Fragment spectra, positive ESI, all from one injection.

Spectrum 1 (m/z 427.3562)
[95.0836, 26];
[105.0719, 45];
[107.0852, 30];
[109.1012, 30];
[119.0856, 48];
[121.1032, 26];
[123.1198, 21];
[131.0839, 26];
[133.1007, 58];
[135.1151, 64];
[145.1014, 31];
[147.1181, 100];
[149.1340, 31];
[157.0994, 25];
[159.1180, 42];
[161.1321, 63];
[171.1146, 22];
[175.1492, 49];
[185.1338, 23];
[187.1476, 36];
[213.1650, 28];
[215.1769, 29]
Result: The ion is C29H47O2+. Confidence 0.97. Observed at 7.8 min.
Ranked candidates for C29H46O2 [M+H]+: CC(=O)OC1CCC2(C)C(=CCC3C2CCC2(C)C(C(C)=CCCC(C)C)CCC32)C1 (0.06) | CC(=O)OC1CCC2(C)C(=CCC3C2CCC2(C)C(C(C)C=CCC(C)C)CCC32)C1 (0.04) | C=C(C)CCCC(C)C1CCC2C3CC=C4CC(OC(C)=O)CCC4(C)C3CCC12C (0.04) | none of these (0.86)

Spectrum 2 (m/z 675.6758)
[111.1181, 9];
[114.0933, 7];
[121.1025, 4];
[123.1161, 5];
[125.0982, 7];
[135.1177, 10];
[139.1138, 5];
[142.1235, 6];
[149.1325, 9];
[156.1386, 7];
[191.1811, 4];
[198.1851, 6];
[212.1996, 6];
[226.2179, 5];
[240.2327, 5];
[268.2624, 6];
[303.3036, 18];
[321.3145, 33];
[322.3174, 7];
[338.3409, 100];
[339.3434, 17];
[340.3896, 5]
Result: The ion is C44H87N2O2+. Confidence 1.00. Observed at 8.4 min.

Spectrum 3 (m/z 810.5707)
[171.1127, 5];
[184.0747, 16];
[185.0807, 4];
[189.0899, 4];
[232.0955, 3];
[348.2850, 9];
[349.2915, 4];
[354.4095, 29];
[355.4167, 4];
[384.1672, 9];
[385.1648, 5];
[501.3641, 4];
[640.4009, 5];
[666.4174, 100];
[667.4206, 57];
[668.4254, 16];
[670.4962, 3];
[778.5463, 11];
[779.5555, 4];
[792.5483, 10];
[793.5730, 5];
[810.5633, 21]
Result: No annotation. Observed at 8.5 min.

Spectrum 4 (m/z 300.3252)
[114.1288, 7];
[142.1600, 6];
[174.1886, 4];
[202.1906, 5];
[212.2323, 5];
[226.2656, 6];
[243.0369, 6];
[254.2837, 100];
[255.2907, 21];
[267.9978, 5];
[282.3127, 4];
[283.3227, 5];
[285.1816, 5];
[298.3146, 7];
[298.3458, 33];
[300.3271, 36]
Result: The ion is C19H42NO+. Confidence 1.00. Observed at 9.4 min.

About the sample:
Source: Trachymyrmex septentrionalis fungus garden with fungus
Acquired on: maXis
Material: fungus garden
Extract: dichloromethane-methanol 2:1
Method: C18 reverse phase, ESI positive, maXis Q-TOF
Strain: JKS1884
Dataset: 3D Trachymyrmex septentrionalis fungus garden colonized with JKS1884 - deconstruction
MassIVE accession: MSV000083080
